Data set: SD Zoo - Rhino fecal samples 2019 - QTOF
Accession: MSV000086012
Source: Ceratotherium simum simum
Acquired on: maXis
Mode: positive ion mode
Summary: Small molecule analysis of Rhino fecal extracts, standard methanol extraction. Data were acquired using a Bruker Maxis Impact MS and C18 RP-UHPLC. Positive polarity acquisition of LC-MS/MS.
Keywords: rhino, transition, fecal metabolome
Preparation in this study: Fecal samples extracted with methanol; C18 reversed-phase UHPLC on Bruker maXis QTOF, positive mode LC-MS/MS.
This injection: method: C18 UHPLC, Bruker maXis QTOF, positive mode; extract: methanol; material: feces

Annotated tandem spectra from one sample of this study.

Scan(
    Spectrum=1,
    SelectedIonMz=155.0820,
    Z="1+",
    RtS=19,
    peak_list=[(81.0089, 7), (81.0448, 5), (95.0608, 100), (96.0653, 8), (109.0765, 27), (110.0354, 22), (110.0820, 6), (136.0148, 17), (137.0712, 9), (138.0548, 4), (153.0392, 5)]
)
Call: C7H11N2O2+; most likely C7H10N2O2 as [M+H]+. No structure assigned. (p = 0.97).
Peak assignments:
138.0548 C7H8NO2+ (loss of NH3)
137.0712 C7H9N2O+ (loss of H2O)
109.0765 C6H9N2+ (loss of CH2O2)
95.0608 C5H7N2+ (loss of C2H4O2)
81.0448 C4H5N2+ (loss of C3H6O2)
81.0089 C3HN2O+ (loss of C4H10O)

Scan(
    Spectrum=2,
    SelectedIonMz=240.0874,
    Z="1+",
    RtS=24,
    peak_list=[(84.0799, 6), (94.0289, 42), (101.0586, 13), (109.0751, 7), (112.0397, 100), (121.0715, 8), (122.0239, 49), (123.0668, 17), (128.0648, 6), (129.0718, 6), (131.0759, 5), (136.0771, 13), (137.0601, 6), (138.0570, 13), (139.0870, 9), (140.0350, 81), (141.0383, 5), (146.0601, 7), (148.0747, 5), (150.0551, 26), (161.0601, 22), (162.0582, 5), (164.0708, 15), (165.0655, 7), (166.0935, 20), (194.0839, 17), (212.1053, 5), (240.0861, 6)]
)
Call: C11H14NO5+; most likely C11H13NO5 as [M+H]+. No structure assigned. Likely class: Pyridines and derivatives. (p = 0.92).
Peak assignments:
240.0861 C11H14NO5+ (precursor)
164.0708 C9H10NO2+ (loss of C2H4O3)
161.0601 C10H9O2+ (loss of CH5NO3)
150.0551 C8H8NO2+ (loss of C3H6O3)
146.0601 C9H8NO+ (loss of C2H6O4)
140.0350 C6H6NO3+ (loss of C5H8O2)
137.0601 C8H9O2+ (loss of C3H5NO3)
136.0771 C8H10NO+ (loss of C3H4O4)
122.0239 C6H4NO2+ (loss of C5H10O3)
112.0397 C5H6NO2+ (loss of C6H8O3)
94.0289 C5H4NO+ (loss of C6H10O4)

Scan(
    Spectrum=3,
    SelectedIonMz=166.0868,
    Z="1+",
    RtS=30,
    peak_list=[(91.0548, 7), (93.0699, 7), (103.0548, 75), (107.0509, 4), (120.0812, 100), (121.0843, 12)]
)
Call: Putatively Phenylalanine (C9H11NO2, [M+H]+): NC(Cc1ccccc1)C(=O)O. Compound class: Organic acids and derivatives / Carboxylic acids and derivatives.
Peak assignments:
120.0812 C8H10N+ phenylalanine immonium
103.0548 C8H7+ (loss of CH5NO2)
93.0699 C7H9+ (piece *Cc1ccccc1)
91.0548 C7H7+ benzyl/tropylium

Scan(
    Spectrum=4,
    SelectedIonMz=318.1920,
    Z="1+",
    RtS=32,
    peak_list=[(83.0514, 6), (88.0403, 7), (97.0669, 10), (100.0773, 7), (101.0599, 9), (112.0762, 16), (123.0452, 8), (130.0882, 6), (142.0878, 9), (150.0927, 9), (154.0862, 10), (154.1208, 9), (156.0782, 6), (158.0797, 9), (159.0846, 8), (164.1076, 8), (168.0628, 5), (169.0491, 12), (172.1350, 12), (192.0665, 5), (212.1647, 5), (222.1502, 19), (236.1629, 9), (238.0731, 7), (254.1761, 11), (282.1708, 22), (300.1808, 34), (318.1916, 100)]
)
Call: The ion is C15H28NO6+. (p = 0.90).
Peak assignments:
318.1916 C15H28NO6+ (precursor)
300.1808 C15H26NO5+ (loss of H2O)
282.1708 C15H24NO4+ (loss of 2 H2O)
254.1761 C14H24NO3+ (loss of CH2O2 + H2O)
222.1502 C13H20NO2+ (loss of C2H8O4)
212.1647 C12H22NO2+ (loss of C3H6O4)
164.1076 C10H14NO+ (loss of C5H14O5)
154.0862 C8H12NO2+ (loss of C7H16O4)
150.0927 C9H12NO+ (loss of C6H16O5)
123.0452 C7H7O2+ (loss of C8H21NO4)
112.0762 C6H10NO+
101.0599 C5H9O2+
88.0403 C3H6NO2+

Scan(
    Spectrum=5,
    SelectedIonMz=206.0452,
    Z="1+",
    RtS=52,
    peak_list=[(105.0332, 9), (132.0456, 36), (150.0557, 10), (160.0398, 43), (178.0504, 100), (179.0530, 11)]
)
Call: C10H7NO4, seen as [M+H]+. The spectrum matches xanthurenic acid, O=C(O)c1cc(O)c2cccc(O)c2n1 (MSI level 2). (Quinolines and derivatives).
Peak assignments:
178.0504 C9H8NO3+ (loss of CO)
160.0398 C9H6NO2+ (loss of CH2O2)
132.0456 C8H6NO+ (loss of C2H2O3)

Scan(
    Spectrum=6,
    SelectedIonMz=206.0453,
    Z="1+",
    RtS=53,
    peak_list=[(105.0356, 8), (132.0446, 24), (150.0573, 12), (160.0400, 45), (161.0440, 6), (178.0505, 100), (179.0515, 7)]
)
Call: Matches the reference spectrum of xanthurenic acid. Formula C10H7NO4, ion [M+H]+, structure O=C(O)c1cc(O)c2cccc(O)c2n1. Class: Organoheterocyclic compounds > Quinolines and derivatives.
Peak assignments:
178.0505 C9H8NO3+ (loss of CO)
160.0400 C9H6NO2+ (loss of CH2O2)
132.0446 C8H6NO+ (loss of C2H2O3)

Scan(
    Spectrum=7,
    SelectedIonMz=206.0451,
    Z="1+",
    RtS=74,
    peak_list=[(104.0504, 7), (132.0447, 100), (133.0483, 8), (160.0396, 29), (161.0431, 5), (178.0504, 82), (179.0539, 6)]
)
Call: Putatively xanthurenic acid (C10H7NO4, [M+H]+): O=C(O)c1cc(O)c2cccc(O)c2n1 Regioisomers cannot be ruled out by MS2. (Organoheterocyclic compounds > Quinolines and derivatives).
Peak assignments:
178.0504 C9H8NO3+ (loss of CO)
160.0396 C9H6NO2+ (loss of CH2O2)
132.0447 C8H6NO+ (loss of C2H2O3)
104.0504 C7H6N+ (loss of C3H2O4)

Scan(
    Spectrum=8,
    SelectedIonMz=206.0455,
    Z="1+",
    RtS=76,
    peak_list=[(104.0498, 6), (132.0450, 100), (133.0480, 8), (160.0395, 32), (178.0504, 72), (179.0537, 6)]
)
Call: Level 2: xanthurenic acid | C10H7NO4 | [M+H]+ | O=C(O)c1cc(O)c2cccc(O)c2n1. Belongs to Organoheterocyclic compounds / Quinolines and derivatives.
Peak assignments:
178.0504 C9H8NO3+ (loss of CO)
160.0395 C9H6NO2+ (loss of CH2O2)
132.0450 C8H6NO+ (loss of C2H2O3)
104.0498 C7H6N+ (loss of C3H2O4)

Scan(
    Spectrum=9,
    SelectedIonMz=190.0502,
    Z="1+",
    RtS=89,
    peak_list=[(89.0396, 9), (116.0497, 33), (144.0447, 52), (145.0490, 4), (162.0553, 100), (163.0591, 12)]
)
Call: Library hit: Kynurenic acid; C10H7NO3; [M+H]+; O=C(O)c1cc(=O)c2ccccc2[nH]1. Ambiguous: 1-oxo-1,2-dihydroisoquinoline-3-carboxylic acid (O=C(O)c1cc2ccccc2c(=O)[nH]1) fits too. (Organoheterocyclic compounds > Quinolines and derivatives).
Peak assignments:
162.0553 C9H8NO2+ (loss of CO)
144.0447 C9H6NO+ (loss of CH2O2)
116.0497 C8H6N+ (loss of C2H2O3)
89.0396 C7H5+ (loss of C3H3NO3)

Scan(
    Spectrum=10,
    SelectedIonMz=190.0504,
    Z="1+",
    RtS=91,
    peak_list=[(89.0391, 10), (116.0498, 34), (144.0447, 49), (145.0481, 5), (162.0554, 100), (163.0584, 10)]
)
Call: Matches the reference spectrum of Kynurenic acid. Formula C10H7NO3, ion [M+H]+, structure O=C(O)c1cc(=O)c2ccccc2[nH]1. Could also be 1-oxo-1,2-dihydroisoquinoline-3-carboxylic acid (O=C(O)c1cc2ccccc2c(=O)[nH]1). (Organoheterocyclic compounds > Quinolines and derivatives).
Peak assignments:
162.0554 C9H8NO2+ (loss of CO)
144.0447 C9H6NO+ (loss of CH2O2)
116.0498 C8H6N+ (loss of C2H2O3)
89.0391 C7H5+ (loss of C3H3NO3)

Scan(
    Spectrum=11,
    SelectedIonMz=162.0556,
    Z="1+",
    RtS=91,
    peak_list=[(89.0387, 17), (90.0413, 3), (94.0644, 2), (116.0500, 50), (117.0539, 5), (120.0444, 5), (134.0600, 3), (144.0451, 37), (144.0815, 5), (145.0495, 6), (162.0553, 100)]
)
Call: The ion is C9H8NO2+. Likely class: Quinolines and derivatives. May be an in-source fragment. (p = 1.00).
Peak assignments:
162.0553 C9H8NO2+ (precursor)
144.0451 C9H6NO+ (loss of H2O)
134.0600 C8H8NO+ (loss of CO)
120.0444 C7H6NO+ (loss of C2H2O)
116.0500 C8H6N+ (loss of CH2O2)
89.0387 C7H5+ (loss of C2H3NO2)

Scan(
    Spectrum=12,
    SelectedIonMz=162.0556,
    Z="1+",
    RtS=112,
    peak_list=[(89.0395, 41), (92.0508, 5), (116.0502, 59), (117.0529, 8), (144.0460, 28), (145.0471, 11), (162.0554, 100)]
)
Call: C9H8NO2+; most likely C9H7NO2 as [M+H]+. No structure assigned. Likely class: Quinolines and derivatives. (p = 1.00).
Peak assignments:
162.0554 C9H8NO2+ (precursor)
116.0502 C8H6N+ (loss of CH2O2)
92.0508 C6H6N+ (loss of C3H2O2)
89.0395 C7H5+ (loss of C2H3NO2)

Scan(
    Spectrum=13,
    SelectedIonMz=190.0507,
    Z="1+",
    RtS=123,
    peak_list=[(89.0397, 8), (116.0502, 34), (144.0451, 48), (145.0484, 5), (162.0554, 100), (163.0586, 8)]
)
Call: C10H7NO3, seen as [M+H]+. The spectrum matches Kynurenic acid, O=C(O)c1cc(=O)c2ccccc2[nH]1 (MSI level 2). The spectrum does not separate it from 1-oxo-1,2-dihydroisoquinoline-3-carboxylic acid (O=C(O)c1cc2ccccc2c(=O)[nH]1). Compound class: Organoheterocyclic compounds > Quinolines and derivatives.
Peak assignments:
162.0554 C9H8NO2+ (loss of CO)
144.0451 C9H6NO+ (loss of CH2O2)
116.0502 C8H6N+ (loss of C2H2O3)
89.0397 C7H5+ (loss of C3H3NO3)

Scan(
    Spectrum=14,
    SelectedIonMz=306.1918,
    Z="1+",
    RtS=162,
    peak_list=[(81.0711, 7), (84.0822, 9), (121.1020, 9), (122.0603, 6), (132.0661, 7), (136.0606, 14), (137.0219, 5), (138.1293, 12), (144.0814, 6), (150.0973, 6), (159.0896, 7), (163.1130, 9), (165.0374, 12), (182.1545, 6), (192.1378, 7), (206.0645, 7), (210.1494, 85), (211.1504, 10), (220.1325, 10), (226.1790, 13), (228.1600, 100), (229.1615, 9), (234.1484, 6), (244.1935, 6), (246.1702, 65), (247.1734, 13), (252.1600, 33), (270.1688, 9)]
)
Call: C14H28NO6+; most likely C14H27NO6 as [M+H]+. No structure assigned. (p = 0.92).
Peak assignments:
252.1600 C14H22NO3+ (loss of 3 H2O)
246.1702 C12H24NO4+ (loss of C2H4O2)
228.1600 C12H22NO3+ (loss of C2H6O3)
210.1494 C12H20NO2+ (loss of C2H8O4)
182.1545 C11H20NO+ (loss of C3H8O5)
163.1130 C11H15O+ (loss of C3H13NO5)
144.0814 C10H10N+ (loss of C4H18O6)
138.1293 C9H16N+ (loss of C5H12O6)
136.0606 C4H10NO4+ (loss of C10H18O2)
132.0661 C5H10NO3+ (loss of C9H18O3)
122.0603 C7H8NO+ (loss of C7H20O5)
121.1020 C9H13+ (loss of C5H15NO6)
81.0711 C6H9+

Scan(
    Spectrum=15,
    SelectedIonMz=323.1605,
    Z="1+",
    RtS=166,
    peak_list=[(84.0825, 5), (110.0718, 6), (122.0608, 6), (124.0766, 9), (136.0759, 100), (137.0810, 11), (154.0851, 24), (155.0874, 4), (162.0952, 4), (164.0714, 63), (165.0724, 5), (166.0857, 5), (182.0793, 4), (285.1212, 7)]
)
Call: The ion is C16H23N2O5+. (p = 0.99).
Peak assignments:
164.0714 C9H10NO2+ (loss of C7H13NO3)
136.0759 C8H10NO+ (loss of C8H13NO4)
124.0766 C7H10NO+ (loss of C9H13NO4)
122.0608 C7H8NO+

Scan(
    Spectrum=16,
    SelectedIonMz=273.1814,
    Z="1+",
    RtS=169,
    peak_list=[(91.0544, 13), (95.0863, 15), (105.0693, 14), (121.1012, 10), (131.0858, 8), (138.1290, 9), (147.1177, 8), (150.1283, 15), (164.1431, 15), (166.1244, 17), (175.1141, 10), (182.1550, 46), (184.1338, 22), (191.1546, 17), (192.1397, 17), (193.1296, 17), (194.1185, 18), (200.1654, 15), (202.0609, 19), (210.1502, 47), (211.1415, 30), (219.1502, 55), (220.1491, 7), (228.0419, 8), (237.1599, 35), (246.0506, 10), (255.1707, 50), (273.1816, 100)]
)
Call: Tentative composition C13H25N2O4+. (p = 0.74).
Peak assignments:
273.1816 C13H25N2O4+ (precursor)
255.1707 C13H23N2O3+ (loss of H2O)
237.1599 C13H21N2O2+ (loss of 2 H2O)
219.1502 C13H19N2O+ (loss of 3 H2O)
210.1502 C12H20NO2+ (loss of CH5NO2)
200.1654 C11H22NO2+ (loss of C2H3NO2)
194.1185 C11H16NO2+ (loss of C2H9NO2)
192.1397 C12H18NO+ (loss of CH7NO3)
191.1546 C12H19N2+ (loss of CH6O4)
184.1338 C10H18NO2+ (loss of C3H7NO2)
182.1550 C11H20NO+ (loss of C2H5NO3)
164.1431 C11H18N+ (loss of C2H7NO4)
150.1283 C10H16N+ (loss of C3H9NO4)
147.1177 C11H15+ (loss of C2H10N2O4)
138.1290 C9H16N+ (loss of C4H9NO4)
131.0858 C10H11+ (loss of C3H14N2O4)
121.1012 C9H13+ (loss of C4H12N2O4)
105.0693 C8H9+ (loss of C5H16N2O4)
95.0863 C7H11+ (loss of C6H14N2O4)
91.0544 C7H7+ (loss of C6H18N2O4)

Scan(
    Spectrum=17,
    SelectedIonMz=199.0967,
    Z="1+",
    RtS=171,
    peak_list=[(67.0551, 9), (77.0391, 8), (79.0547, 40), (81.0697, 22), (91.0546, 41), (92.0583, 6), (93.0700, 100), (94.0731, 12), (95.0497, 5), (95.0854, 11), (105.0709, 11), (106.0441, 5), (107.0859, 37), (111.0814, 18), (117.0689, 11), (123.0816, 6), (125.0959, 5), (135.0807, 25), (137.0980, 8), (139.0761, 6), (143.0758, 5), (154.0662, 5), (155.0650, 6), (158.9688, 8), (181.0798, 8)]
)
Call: C10H15O4+; most likely C10H14O4 as [M+H]+. No structure assigned. (p = 0.97).
Peak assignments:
139.0761 C8H11O2+ (loss of C2H4O2)
135.0807 C9H11O+ (loss of CH2O2 + H2O)
125.0959 C8H13O+ (loss of C2H2O3)
123.0816 C8H11O+ (loss of C2H4O3)
111.0814 C7H11O+ (loss of C3H4O3)
107.0859 C8H11+ (loss of C2H4O4)
105.0709 C8H9+ (loss of C2H6O4)
95.0854 C7H11+ (loss of C3H4O4)
95.0497 C6H7O+ (loss of C4H8O3)
93.0700 C7H9+ (loss of C3H6O4)
91.0546 C7H7+ (loss of C3H8O4)
81.0697 C6H9+ (loss of C4H6O4)
79.0547 C6H7+ (loss of C4H8O4)
77.0391 C6H5+ (loss of C4H10O4)
67.0551 C5H7+ (loss of C5H8O4)

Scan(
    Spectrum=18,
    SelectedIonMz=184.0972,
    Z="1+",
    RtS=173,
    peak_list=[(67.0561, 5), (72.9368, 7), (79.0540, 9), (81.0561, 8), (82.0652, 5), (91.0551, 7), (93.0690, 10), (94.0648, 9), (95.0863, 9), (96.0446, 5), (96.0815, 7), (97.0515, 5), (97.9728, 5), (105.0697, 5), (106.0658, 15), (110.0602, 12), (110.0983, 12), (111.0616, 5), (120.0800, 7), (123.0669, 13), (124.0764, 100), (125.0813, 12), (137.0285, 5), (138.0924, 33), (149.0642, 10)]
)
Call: C9H14NO3+; most likely C9H13NO3 as [M+H]+. No structure assigned. (p = 0.94).
Peak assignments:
138.0924 C8H12NO+ (loss of CH2O2)
124.0764 C7H10NO+ (loss of C2H4O2)
110.0602 C6H8NO+ (loss of C3H6O2)
106.0658 C7H8N+ (loss of C2H6O3)
105.0697 C8H9+ (loss of CH5NO3)
96.0815 C6H10N+ (loss of C3H4O3)
96.0446 C5H6NO+ (loss of C4H8O2)
95.0863 C7H11+ (loss of C2H3NO3)
94.0648 C6H8N+ (loss of C3H6O3)
91.0551 C7H7+ (loss of C2H7NO3)
82.0652 C5H8N+ (loss of C4H6O3)
79.0540 C6H7+ (loss of C3H7NO3)

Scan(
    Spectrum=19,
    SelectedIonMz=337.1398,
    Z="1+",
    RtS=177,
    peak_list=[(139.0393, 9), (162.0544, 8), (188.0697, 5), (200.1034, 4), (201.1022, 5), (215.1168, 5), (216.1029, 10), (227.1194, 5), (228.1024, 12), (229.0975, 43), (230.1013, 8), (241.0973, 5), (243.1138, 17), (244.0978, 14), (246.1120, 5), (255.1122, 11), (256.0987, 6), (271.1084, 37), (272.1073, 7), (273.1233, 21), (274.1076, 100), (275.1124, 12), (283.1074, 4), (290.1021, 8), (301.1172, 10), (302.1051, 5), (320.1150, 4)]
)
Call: C16H21N2O6+; most likely C16H20N2O6 as [M+H]+. No structure assigned. (p = 0.72).
Peak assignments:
320.1150 C16H18NO6+ (loss of NH3)
290.1021 C15H16NO5+ (loss of CH5NO)
274.1076 C15H16NO4+ (loss of CH5NO2)
273.1233 C15H17N2O3+ (loss of CH2O2 + H2O)
271.1084 C15H15N2O3+ (loss of CH6O3)
256.0987 C15H14NO3+ (loss of CH7NO3)
255.1122 C12H17NO5+•
244.0978 C14H14NO3+ (loss of C2H7NO3)
243.1138 C14H15N2O2+ (loss of C2H6O4)
241.0973 C14H13N2O2+ (loss of C2H8O4)
229.0975 C13H13N2O2+ (loss of C3H8O4)
228.1024 C14H14NO2+ (loss of C2H7NO4)
227.1194 C14H15N2O+ (loss of C2H6O5)
216.1029 C13H14NO2+ (loss of C3H7NO4)
201.1022 C12H13N2O+ (loss of C4H8O5)
139.0393 C7H7O3+ (loss of C9H14N2O3)

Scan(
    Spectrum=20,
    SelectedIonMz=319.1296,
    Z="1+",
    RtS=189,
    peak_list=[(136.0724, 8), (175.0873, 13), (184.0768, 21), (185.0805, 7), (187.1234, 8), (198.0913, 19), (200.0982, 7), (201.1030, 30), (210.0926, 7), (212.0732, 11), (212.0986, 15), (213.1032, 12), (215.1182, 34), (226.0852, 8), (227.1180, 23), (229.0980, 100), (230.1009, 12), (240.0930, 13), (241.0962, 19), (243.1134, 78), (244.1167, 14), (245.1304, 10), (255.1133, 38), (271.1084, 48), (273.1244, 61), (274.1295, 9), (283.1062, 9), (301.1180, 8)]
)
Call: The ion is C16H19N2O5+. (p = 0.99).
Peak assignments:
301.1180 C16H17N2O4+ (loss of H2O)
273.1244 C15H17N2O3+ (loss of CH2O2)
271.1084 C15H15N2O3+ (loss of CH4O2)
255.1133 C15H15N2O2+ (loss of CH2O2 + H2O)
245.1304 C14H17N2O2+ (loss of C2H2O3)
243.1134 C14H15N2O2+ (loss of C2H4O3)
241.0962 C11H15NO5+•
229.0980 C13H13N2O2+ (loss of C3H6O3)
227.1180 C14H15N2O+ (loss of C2H4O4)
215.1182 C13H15N2O+ (loss of C3H4O4)
213.1032 C13H13N2O+ (loss of C3H6O4)
210.0926 C14H12NO+ (loss of C2H7NO4)
201.1030 C12H13N2O+ (loss of C4H6O4)
198.0913 C13H12NO+ (loss of C3H7NO4)
187.1234 C12H15N2+ (loss of C4H4O5)
184.0768 C12H10NO+ (loss of C4H9NO4)
175.0873 C10H11N2O+ (loss of C6H8O4)

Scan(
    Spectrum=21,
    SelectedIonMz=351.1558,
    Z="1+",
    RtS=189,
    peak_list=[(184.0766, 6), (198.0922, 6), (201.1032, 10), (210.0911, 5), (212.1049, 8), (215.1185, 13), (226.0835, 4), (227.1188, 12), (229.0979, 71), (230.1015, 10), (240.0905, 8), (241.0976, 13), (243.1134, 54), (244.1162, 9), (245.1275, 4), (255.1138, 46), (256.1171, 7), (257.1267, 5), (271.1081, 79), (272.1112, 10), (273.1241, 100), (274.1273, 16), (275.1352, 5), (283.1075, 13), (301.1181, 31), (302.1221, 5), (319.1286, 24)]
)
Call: C17H23N2O6+; most likely C17H22N2O6 as [M+H]+. No structure assigned. (p = 0.94).
Peak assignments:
319.1286 C16H19N2O5+ (loss of CH4O)
301.1181 C16H17N2O4+ (loss of CH6O2)
283.1075 C16H15N2O3+ (loss of CH8O3)
273.1241 C15H17N2O3+ (loss of C2H6O3)
271.1081 C15H15N2O3+ (loss of C2H8O3)
255.1138 C15H15N2O2+ (loss of C2H8O4)
243.1134 C14H15N2O2+ (loss of C3H8O4)
241.0976 C14H13N2O2+ (loss of C3H10O4)
229.0979 C13H13N2O2+ (loss of C4H10O4)
227.1188 C14H15N2O+ (loss of C3H8O5)
215.1185 C13H15N2O+ (loss of C4H8O5)
201.1032 C12H13N2O+ (loss of C5H10O5)
198.0922 C13H12NO+ (loss of C4H11NO5)
184.0766 C12H10NO+ (loss of C5H13NO5)

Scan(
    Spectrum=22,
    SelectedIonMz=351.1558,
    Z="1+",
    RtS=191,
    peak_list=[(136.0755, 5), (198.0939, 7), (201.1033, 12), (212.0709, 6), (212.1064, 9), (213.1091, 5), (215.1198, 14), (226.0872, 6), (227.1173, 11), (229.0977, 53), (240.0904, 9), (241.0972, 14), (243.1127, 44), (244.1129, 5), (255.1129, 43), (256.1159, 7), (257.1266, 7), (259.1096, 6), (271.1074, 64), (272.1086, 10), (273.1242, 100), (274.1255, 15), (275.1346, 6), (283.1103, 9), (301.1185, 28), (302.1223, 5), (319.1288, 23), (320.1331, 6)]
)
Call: C17H23N2O6+; most likely C17H22N2O6 as [M+H]+. No structure assigned. (p = 0.94).
Peak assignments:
319.1288 C16H19N2O5+ (loss of CH4O)
301.1185 C16H17N2O4+ (loss of CH6O2)
273.1242 C15H17N2O3+ (loss of C2H6O3)
271.1074 C12H17NO6+•
259.1096 C14H15N2O3+ (loss of C3H8O3)
255.1129 C15H15N2O2+ (loss of C2H8O4)
243.1127 C14H15N2O2+ (loss of C3H8O4)
241.0972 C14H13N2O2+ (loss of C3H10O4)
229.0977 C13H13N2O2+ (loss of C4H10O4)
226.0872 C14H12NO2+ (loss of C3H11NO4)
215.1198 C13H15N2O+ (loss of C4H8O5)
213.1091 C6H17N2O6+ (loss of C11H6)
201.1033 C12H13N2O+ (loss of C5H10O5)
136.0755 C8H10NO+
